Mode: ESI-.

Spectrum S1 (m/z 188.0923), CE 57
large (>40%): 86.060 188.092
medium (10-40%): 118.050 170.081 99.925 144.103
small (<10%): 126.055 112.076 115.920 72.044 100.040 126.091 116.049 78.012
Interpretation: Likely formula C8H15NO4 ([M-H]-, ion C8H14NO4-). Estimated probability 0.99. It comes off at 1.4 min.
Peak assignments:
  72.044: C3H6NO-
  86.060: C4H8NO-
  100.040: C4H6NO2-
  112.076: C6H10NO-
  118.050: C4H8NO3-
  126.055: C6H8NO2-
  126.091: C7H12NO-
  144.103: C7H14NO2-
  170.081: C8H12NO3-
  188.092: C8H14NO4- precursor
Candidates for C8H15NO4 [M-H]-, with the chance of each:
  2 -(Butylamido)-4-hydroxybutanoic acid, CCCC(=O)NC(CCO)C(=O)O: 20%
  4-hydroxy-2-(2-methylpropanoylamino)butanoic acid, CC(C)C(=O)NC(CCO)C(=O)O (in silico): 3%
  none of these: 77%

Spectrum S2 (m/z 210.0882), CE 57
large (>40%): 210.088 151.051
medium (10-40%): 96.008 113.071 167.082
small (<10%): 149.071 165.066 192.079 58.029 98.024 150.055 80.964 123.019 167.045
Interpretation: Ion formula C9H12N3O3-; adduct and structure open. Likely class: Carboxylic acids and derivatives. Estimated probability 0.93. It comes off at 1.4 min.
Peak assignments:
  58.029: C2H4NO-
  96.008: C4H2NO2-
  98.024: C4H4NO2-
  113.071: C5H9N2O-
  123.019: C5H3N2O2-
  149.071: C8H9N2O-
  150.055: C8H8NO2-
  151.051: C7H7N2O2-
  165.066: C8H9N2O2-
  167.045: C7H7N2O3-
  167.082: C8H11N2O2-
  210.088: C9H12N3O3- precursor

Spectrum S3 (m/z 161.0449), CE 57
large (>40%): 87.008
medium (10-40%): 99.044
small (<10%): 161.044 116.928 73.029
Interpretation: Ion formula C6H9O5-; adduct and structure open. Estimated probability 1.00. It comes off at 1.4 min.
Peak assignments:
  87.008: C3H3O3-
  99.044: C5H7O2-
  161.044: C6H9O5- precursor

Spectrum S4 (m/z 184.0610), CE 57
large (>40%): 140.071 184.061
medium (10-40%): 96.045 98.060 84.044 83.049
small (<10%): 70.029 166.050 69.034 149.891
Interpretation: Likely formula C8H11NO4 ([M-H]-, ion C8H10NO4-). Estimated probability 0.98. It comes off at 1.5 min.
Peak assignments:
  69.034: C4H5O-
  70.029: C3H4NO-
  83.049: C5H7O-
  84.044: C4H6NO-
  96.045: C5H6NO-
  98.060: C5H8NO-
  140.071: C7H10NO2-
  166.050: C8H8NO3-
  184.061: C8H10NO4- precursor

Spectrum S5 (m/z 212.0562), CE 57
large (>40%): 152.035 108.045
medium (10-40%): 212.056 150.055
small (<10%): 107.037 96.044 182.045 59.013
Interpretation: Ion formula C9H10NO5-; adduct and structure open. Estimated probability 0.99. It comes off at 1.5 min.
Peak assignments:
  96.044: C5H6NO-
  108.045: C6H6NO-
  150.055: C8H8NO2-
  152.035: C7H6NO3-
  212.056: C9H10NO5- precursor

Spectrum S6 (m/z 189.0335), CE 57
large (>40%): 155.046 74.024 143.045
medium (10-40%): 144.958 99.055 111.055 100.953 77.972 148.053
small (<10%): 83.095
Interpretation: Likely formula C6H10N2O3S ([M-H]-, ion C6H9N2O3S-). Likely class: Carboxylic acids and derivatives. Estimated probability 0.98. It comes off at 1.5 min.
Peak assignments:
  74.024: C2H4NO2-
  99.055: C4H7N2O-
  111.055: C5H7N2O-
  143.045: C5H7N2O3-
  155.046: C6H7N2O3-
Candidates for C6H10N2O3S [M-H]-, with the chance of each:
  2-[[(4R)-1,3-thiazolidine-4-carbonyl]amino]acetic acid, O=C(O)CNC(=O)C1CSCN1 (in silico): 23%
  none of these: 77%

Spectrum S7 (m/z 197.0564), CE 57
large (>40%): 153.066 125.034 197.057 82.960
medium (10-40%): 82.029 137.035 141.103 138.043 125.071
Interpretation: Ion formula C8H9N2O4-; adduct and structure open. Estimated probability 1.00. It comes off at 1.5 min.
Peak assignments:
  82.029: C4H4NO-
  125.034: C5H5N2O2-
  125.071: C6H9N2O-
  137.035: C6H5N2O2-
  153.066: C7H9N2O2-
  197.057: C8H9N2O4- precursor

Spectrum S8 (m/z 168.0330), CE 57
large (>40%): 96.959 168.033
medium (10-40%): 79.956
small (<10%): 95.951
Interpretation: Ion formula C4H10NO4S-; adduct and structure open. Likely class: Organic sulfuric acids and derivatives. Estimated probability 1.00. It comes off at 1.5 min.
Peak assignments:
  96.959: HO4S-
  168.033: C4H10NO4S- precursor

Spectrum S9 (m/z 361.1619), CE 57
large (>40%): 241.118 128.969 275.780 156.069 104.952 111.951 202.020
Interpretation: No confident match or formula. It comes off at 1.6 min.

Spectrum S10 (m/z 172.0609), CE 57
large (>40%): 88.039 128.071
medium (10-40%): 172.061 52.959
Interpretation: Likely formula C7H11NO4 ([M-H]-, ion C7H10NO4-). Estimated probability 0.94. It comes off at 1.6 min.
Peak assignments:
  88.039: C3H6NO2-
  128.071: C6H10NO2-
  172.061: C7H10NO4- precursor

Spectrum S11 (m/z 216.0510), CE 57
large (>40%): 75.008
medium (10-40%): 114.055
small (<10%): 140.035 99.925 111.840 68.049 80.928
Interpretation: Likely formula C8H11NO6 ([M-H]-, ion C8H10NO6-). Likely class: Carboxylic acids and derivatives. Estimated probability 0.97. It comes off at 1.6 min.
Peak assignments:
  68.049: C4H6N-
  75.008: C2H3O3-
  114.055: C5H8NO2-
  140.035: C6H6NO3-
Candidates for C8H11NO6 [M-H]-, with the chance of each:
  O=C(O)COC(=O)N1CCCC1C(=O)O (in silico): 15%
  none of these: 85%

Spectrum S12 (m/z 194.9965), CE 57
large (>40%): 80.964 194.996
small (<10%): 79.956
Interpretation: Likely formula C5H8O6S ([M-H]-, ion C5H7O6S-). Estimated probability 0.99. It comes off at 1.6 min.
Peak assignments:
  80.964: HO3S-
  194.996: C5H7O6S- precursor
Candidates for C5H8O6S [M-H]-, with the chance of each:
  O=C(O)C(=O)CCCS(=O)(=O)O (in silico): 7%
  2-oxo-4-sulfopentanoic acid, CC(CC(=O)C(=O)O)S(=O)(=O)O: 5%
  COC(=O)C(=O)CCS(=O)(=O)O (in silico): 3%
  none of these: 85%

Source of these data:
MS platform: Thermo Q Exactive HF hybrid Orbitrap
This injection: medium: Brain Heart Infusion; material: bacterial growth medium; run type: medium control; treatment: vehicle (DMSO); dose: 20 µM; sample source: bacterial growth media
Study: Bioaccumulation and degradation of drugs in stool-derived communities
